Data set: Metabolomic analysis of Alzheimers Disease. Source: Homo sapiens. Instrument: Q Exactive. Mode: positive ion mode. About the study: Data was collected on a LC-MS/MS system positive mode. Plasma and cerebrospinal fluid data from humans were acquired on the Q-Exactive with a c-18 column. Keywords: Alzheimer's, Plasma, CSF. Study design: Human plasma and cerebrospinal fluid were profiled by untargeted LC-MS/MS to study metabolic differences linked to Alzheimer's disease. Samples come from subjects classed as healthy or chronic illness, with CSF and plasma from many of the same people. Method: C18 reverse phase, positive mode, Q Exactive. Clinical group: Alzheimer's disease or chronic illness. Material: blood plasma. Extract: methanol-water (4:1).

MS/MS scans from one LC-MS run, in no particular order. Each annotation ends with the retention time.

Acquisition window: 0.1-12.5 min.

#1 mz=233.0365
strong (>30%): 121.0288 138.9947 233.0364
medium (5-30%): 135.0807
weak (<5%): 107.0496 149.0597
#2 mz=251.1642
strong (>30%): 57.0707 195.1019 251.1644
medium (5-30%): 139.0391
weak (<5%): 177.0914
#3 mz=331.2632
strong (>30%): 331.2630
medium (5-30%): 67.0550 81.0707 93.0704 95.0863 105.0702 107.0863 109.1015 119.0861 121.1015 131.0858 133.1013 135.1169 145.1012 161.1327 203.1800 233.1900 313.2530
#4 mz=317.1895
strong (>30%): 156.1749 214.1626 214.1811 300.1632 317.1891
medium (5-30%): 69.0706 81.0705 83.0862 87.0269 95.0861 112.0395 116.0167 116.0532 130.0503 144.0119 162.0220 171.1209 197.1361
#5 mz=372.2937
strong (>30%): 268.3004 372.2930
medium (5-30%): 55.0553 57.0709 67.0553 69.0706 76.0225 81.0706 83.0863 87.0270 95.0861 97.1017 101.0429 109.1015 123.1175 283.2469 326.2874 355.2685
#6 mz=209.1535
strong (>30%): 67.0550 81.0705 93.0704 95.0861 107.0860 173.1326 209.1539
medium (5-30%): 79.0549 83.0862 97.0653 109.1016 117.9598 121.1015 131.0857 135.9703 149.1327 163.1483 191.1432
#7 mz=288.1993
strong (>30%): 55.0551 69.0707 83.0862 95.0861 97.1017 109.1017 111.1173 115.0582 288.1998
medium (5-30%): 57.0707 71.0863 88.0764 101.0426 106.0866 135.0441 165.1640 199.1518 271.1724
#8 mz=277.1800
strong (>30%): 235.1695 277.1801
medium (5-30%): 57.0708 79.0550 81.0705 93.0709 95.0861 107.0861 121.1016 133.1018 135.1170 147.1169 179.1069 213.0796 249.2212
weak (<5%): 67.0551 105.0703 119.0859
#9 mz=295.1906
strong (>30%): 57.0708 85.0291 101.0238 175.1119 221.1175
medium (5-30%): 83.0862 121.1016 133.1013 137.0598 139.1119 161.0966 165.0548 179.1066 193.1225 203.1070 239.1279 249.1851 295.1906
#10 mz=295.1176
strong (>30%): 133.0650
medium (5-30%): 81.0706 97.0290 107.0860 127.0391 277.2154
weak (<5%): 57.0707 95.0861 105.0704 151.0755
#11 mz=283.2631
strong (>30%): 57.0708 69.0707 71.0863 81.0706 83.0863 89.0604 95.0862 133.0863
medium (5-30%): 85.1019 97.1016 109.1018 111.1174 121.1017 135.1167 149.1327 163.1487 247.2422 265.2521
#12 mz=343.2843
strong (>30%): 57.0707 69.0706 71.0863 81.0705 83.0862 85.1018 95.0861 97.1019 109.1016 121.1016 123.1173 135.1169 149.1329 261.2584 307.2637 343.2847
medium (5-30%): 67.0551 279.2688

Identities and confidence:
1 (233.0365): Likely formula C13H9ClO2 ([M+H]+, ion C13H10ClO2+). Class: Benzene and substituted derivatives. Estimated probability 0.97. Retention time: 5.6 min.
Fragment ions: 121.0288: C7H5O2+; 138.9947: C7H4ClO+ (loss of C6H6O); 233.0364: C13H10ClO2+ (precursor)
2 (251.1642): Level 2: 3,5-Di-Tert-Butyl-4-Hydroxybenzoic Acid | C15H22O3 | [M+H]+ | CC(C)(C)c1cc(C(=O)O)cc(C(C)(C)C)c1O. Retention time: 5.6 min.
Fragment ions: 57.0707: C4H9+ (*C(C)(C)C); 139.0391: C7H7O3+; 177.0914: C11H13O2+ (loss of C4H10O); 195.1019: C11H15O3+ (*c1cc(C(=O)O)cc(C(C)(C)C)c1O); 251.1644: C15H23O3+ (precursor)
3 (331.2632): The ion is C22H35O2+. Retention time: 7.1 min.
Fragment ions: 67.0550: C5H7+; 81.0707: C6H9+; 93.0704: C7H9+; 95.0863: C7H11+; 105.0702: C8H9+; 107.0863: C8H11+; 109.1015: C8H13+; 119.0861: C9H11+; 121.1015: C9H13+; 131.0858: C10H11+; 133.1013: C10H13+; 135.1169: C10H15+; 145.1012: C11H13+; 161.1327: C12H17+; 203.1800: C15H23+; 313.2530: C22H33O+ (loss of H2O); 331.2630: C22H35O2+ (precursor)
4 (317.1895): Likely formula C15H28N2O3S ([M+H]+, ion C15H29N2O3S+). Retention time: 5.2 min.
Fragment ions: 69.0706: C5H9+; 81.0705: C6H9+; 83.0862: C6H11+; 87.0269: C4H7S+; 95.0861: C7H11+; 112.0395: C5H6NO2+; 116.0167: C4H6NOS+; 116.0532: C5H10NS+; 130.0503: C5H8NO3+; 144.0119: C5H6NO2S+; 156.1749: C10H22N+; 171.1209: C10H19S+; 197.1361: C12H21S+; 214.1626: C12H24NS+; 214.1811: C12H24NO2+; 300.1632: C15H26NO3S+ (loss of NH3); 317.1891: C15H29N2O3S+ (precursor)
Candidates for C15H28N2O3S [M+H]+, with the chance of each: CCCCCCCCCC1NC(C(=O)NCC(=O)O)CS1 (in silico), p=22%; other, p=78%
5 (372.2937): Likely formula C21H41NO2S ([M+H]+, ion C21H42NO2S+). Estimated probability 0.91. Retention time: 7.9 min.
Fragment ions: 55.0553: C4H7+; 57.0709: C4H9+; 67.0553: C5H7+; 69.0706: C5H9+; 76.0225: C2H6NS+; 81.0706: C6H9+; 83.0863: C6H11+; 87.0270: C4H7S+; 95.0861: C7H11+; 97.1017: C7H13+; 101.0429: C5H9S+; 109.1015: C8H13+; 123.1175: C9H15+; 268.3004: C18H38N+; 283.2469: C18H35S+ (loss of C3H7NO2); 355.2685: C21H39O2S+ (loss of NH3); 372.2930: C21H42NO2S+ (precursor)
Candidates for C21H41NO2S [M+H]+, with the chance of each: CCCCCCCCCCCCCCCCCC1NC(C(=O)O)CS1 (in silico), p=20%; other, p=80%
6 (209.1535): The ion is C13H21O2+. Retention time: 8.2 min.
Fragment ions: 67.0550: C5H7+; 79.0549: C6H7+; 81.0705: C6H9+; 83.0862: C6H11+; 93.0704: C7H9+; 95.0861: C7H11+; 97.0653: C6H9O+; 107.0860: C8H11+; 109.1016: C8H13+; 121.1015: C9H13+ (loss of C4H8O2); 131.0857: C10H11+ (loss of C3H10O2); 149.1327: C11H17+ (loss of C2H4O2); 163.1483: C12H19+ (loss of CH2O2); 173.1326: C13H17+ (loss of 2 H2O); 191.1432: C13H19O+ (loss of H2O); 209.1539: C13H21O2+ (precursor)
7 (288.1993): Likely formula C15H29NO2S ([M+H]+, ion C15H30NO2S+). Estimated probability 0.98. Retention time: 5.2 min.
Fragment ions: 55.0551: C4H7+; 57.0707: C4H9+; 69.0707: C5H9+; 71.0863: C5H11+; 83.0862: C6H11+; 88.0764: C4H10NO+; 95.0861: C7H11+; 97.1017: C7H13+; 101.0426: C5H9S+; 106.0866: C4H12NO2+; 109.1017: C8H13+; 111.1173: C8H15+; 115.0582: C6H11S+; 165.1640: C12H21+; 199.1518: C12H23S+ (loss of C3H7NO2); 288.1998: C15H30NO2S+ (precursor)
Candidates for C15H29NO2S [M+H]+, with the chance of each: 2-undecyl-1,3-thiazolidine-4-carboxylic Acid, CCCCCCCCCCCC1NC(C(=O)O)CS1, p=21%; CCCCCCCCCC=CCNC(CS)C(=O)O (in silico), p=15%; other, p=64%
8 (277.1800): The ion is C17H25O3+. Retention time: 6.6 min.
Fragment ions: 57.0708: C4H9+; 67.0551: C5H7+; 79.0550: C6H7+; 81.0705: C6H9+; 93.0709: C7H9+; 95.0861: C7H11+; 105.0703: C8H9+; 107.0861: C8H11+; 119.0859: C9H11+; 121.1016: C9H13+; 133.1018: C10H13+; 135.1170: C10H15+; 147.1169: C11H15+; 179.1069: C11H15O2+ (loss of C6H10O); 235.1695: C15H23O2+ (loss of C2H2O); 277.1801: C17H25O3+ (precursor)
9 (295.1906): Likely formula C17H26O4 ([M+H]+, ion C17H27O4+). Estimated probability 0.88. Retention time: 5.5 min.
Fragment ions: 57.0708: C4H9+; 83.0862: C6H11+; 85.0291: C4H5O2+; 101.0238: C4H5O3+; 121.1016: C9H13+; 133.1013: C10H13+; 137.0598: C8H9O2+; 139.1119: C9H15O+; 161.0966: C11H13O+; 165.0548: C9H9O3+; 175.1119: C12H15O+; 179.1066: C11H15O2+; 193.1225: C12H17O2+; 221.1175: C13H17O3+ (loss of C4H10O); 239.1279: C13H19O4+ (loss of C4H8); 249.1851: C16H25O2+ (loss of CH2O2); 295.1906: C17H27O4+ (precursor)
10 (295.1176): The ion is C15H19O6+. Retention time: 5.6 min.
Fragment ions: 81.0706: C6H9+; 95.0861: C7H11+; 97.0290: C5H5O2+; 105.0704: C8H9+; 107.0860: C8H11+; 127.0391: C6H7O3+; 133.0650: C9H9O+
11 (283.2631): The ion is C18H35O2+. Retention time: 7.3 min.
Fragment ions: 57.0708: C4H9+; 69.0707: C5H9+; 71.0863: C5H11+; 81.0706: C6H9+; 83.0863: C6H11+; 85.1019: C6H13+; 95.0862: C7H11+; 97.1016: C7H13+; 109.1018: C8H13+; 111.1174: C8H15+; 121.1017: C9H13+; 135.1167: C10H15+; 149.1327: C11H17+; 247.2422: C18H31+ (loss of 2 H2O)
12 (343.2843): Likely formula C20H38O4 ([M+H]+, ion C20H39O4+). Estimated probability 0.99. Retention time: 7.2 min.
Fragment ions: 57.0707: C4H9+; 67.0551: C5H7+; 69.0706: C5H9+; 71.0863: C5H11+; 81.0705: C6H9+; 83.0862: C6H11+; 85.1018: C6H13+; 95.0861: C7H11+; 97.1019: C7H13+; 109.1016: C8H13+; 121.1016: C9H13+; 123.1173: C9H15+; 135.1169: C10H15+; 149.1329: C11H17+; 261.2584: C19H33+ (loss of CH6O4); 279.2688: C19H35O+ (loss of CH2O2 + H2O); 307.2637: C20H35O2+ (loss of 2 H2O); 343.2847: C20H39O4+ (precursor)
Candidates for C20H38O4 [M+H]+, with the chance of each: Eicosanedioic acid, O=C(O)CCCCCCCCCCCCCCCCCCC(=O)O, p=42%; other, p=58%
